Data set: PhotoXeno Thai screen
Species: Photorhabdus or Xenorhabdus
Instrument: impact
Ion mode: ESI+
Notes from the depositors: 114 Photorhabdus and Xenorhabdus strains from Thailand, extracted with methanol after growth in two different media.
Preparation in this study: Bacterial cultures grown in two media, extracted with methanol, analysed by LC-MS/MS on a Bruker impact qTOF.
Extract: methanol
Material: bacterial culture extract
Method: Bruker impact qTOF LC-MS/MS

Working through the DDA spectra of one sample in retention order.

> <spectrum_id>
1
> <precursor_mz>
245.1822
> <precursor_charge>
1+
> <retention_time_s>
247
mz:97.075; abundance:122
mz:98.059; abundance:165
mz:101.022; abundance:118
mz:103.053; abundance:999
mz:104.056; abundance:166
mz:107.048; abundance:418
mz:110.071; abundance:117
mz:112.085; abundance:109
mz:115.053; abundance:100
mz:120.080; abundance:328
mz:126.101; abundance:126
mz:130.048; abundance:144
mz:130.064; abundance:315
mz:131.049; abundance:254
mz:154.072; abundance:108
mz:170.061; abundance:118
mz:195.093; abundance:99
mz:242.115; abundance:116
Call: Composition C12H25N2O3+; not identified further. Possibly formed in the source. (p = 0.90)

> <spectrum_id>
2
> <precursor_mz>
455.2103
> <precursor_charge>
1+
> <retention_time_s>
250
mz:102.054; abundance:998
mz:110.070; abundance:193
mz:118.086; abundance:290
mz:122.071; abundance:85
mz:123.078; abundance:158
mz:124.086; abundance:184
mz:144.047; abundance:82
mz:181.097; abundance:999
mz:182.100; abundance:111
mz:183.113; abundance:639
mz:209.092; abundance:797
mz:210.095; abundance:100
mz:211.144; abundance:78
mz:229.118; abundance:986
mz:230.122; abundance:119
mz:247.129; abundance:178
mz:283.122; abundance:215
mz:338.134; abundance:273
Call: Main product ions: 181.097 C9H13N2O2+, 102.054 C4H8NO2+. Composition C20H31N4O8+; not identified further. (p = 0.93)

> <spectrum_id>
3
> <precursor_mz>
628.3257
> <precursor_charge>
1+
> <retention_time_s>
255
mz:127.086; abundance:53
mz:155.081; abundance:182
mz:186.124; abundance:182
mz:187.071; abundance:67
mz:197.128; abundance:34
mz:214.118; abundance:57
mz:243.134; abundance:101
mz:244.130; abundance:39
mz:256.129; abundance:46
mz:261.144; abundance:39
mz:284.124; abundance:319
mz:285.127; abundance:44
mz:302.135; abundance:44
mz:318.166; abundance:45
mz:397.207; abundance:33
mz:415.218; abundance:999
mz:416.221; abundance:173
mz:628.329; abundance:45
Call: Peaks explained: 214.118 C9H16N3O3+, 186.124 C8H16N3O2+, 155.081 C7H11N2O2+, 127.086 C6H11N2O+. Likely formula C27H45N7O10 ([M+H]+, ion C27H46N7O10+). (p = 0.99).
Chance of each structure for C27H45N7O10 [M+H]+: CCC(C)C(NC(=O)C(CCC(=O)O)NC(=O)CNC(=O)C1CCCN1C(=O)C(NC(=O)C(N)CC(N)=O)C(C)C)C(=O)O (in silico) 0.08 | CC(C)CC(NC(=O)C(CCC(=O)O)NC(=O)CNC(=O)C1CCCN1C(=O)C(NC(=O)C(N)CC(N)=O)C(C)C)C(=O)O (in silico) 0.03 | none of these 0.89

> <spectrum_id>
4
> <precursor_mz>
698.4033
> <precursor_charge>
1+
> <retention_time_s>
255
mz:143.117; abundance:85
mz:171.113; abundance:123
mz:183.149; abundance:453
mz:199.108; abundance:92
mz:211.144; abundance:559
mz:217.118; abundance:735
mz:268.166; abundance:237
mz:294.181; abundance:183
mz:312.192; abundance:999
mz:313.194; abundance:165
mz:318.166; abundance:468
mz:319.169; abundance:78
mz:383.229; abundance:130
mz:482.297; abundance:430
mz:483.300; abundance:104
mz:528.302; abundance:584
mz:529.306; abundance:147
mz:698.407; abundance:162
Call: Peaks explained: 211.144 C11H19N2O2+, 183.149 C10H19N2O+. Likely formula C32H55N7O10 ([M+H]+, ion C32H56N7O10+). Likely class: Polypeptides. (p = 0.99)

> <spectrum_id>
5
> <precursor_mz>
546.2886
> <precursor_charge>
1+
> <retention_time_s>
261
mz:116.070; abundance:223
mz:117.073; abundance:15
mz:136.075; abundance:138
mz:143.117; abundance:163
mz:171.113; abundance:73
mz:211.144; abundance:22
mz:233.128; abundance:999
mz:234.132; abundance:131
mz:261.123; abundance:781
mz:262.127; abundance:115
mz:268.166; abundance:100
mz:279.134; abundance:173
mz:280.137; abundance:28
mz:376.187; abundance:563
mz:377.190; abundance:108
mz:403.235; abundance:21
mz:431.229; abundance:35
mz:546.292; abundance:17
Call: Peaks explained: 143.117 C7H15N2O+, 116.070 C5H10NO2+. Likely formula C27H39N5O7 ([M+H]+, ion C27H40N5O7+). Likely class: Polypeptides. (p = 0.99).
Chance of each structure for C27H39N5O7 [M+H]+: CC(N)C(=O)NC(C(=O)N1CCCC1C(=O)NC(Cc1ccc(O)cc1)C(=O)N1CCCC1C(=O)O)C(C)C 0.09 | CCC(C)C(NC(=O)CN)C(=O)N1CCCC1C(=O)NC(Cc1ccc(O)cc1)C(=O)N1CCCC1C(=O)O (in silico) 0.03 | none of these 0.88

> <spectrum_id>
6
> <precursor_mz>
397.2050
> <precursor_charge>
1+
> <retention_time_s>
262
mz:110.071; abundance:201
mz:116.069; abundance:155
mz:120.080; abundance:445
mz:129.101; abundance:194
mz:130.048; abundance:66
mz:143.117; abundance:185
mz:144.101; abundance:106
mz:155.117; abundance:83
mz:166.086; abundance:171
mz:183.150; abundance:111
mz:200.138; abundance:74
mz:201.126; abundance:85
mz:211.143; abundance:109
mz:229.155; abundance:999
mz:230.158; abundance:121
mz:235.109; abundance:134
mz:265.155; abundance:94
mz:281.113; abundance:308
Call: Peaks explained: 281.113 C13H17N2O5+, 110.071 C5H8N3+. Likely formula C18H28N4O6 ([M+H]+, ion C18H29N4O6+). (p = 0.92)

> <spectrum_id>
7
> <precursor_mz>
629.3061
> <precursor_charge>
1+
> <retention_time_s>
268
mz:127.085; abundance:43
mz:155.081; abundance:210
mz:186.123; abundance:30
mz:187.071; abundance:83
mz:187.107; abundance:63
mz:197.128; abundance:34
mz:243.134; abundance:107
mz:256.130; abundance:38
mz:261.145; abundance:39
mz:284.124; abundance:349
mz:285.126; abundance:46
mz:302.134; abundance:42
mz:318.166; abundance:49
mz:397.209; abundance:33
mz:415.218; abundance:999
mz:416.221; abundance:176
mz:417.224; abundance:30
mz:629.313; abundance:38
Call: Assigned ions: 187.107 C8H15N2O3+, 155.081 C7H11N2O2+, 127.085 C6H11N2O+. Likely formula C27H44N6O11 ([M+H]+, ion C27H45N6O11+). (p = 0.94)

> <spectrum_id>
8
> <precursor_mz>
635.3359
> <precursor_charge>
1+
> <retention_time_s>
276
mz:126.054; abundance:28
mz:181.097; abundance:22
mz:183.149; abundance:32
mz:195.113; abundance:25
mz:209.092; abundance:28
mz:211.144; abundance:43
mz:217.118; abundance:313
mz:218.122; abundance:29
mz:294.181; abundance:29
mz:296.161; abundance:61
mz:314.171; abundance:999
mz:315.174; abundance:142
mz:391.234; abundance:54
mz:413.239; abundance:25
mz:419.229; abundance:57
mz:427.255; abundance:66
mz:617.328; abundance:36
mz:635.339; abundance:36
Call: Likely formula C30H46N6O9 ([M+H]+, ion C30H47N6O9+). Likely class: Polypeptides. (p = 0.92).
Chance of each structure for C30H46N6O9 [M+H]+: CC(C)CC(NC(=O)C1CCCN1C(=O)C1CCC(=O)N1)C(=O)N1CCCC1C(=O)N1CCCC1C(=O)NC(C(=O)O)C(C)O (in silico) 0.13 | CCC(C)C(NC(=O)C1CCCN1C(=O)C1CCC(=O)N1)C(=O)N1CCCC1C(=O)N1CCCC1C(=O)NC(C(=O)O)C(C)O (in silico) 0.03 | none of these 0.84
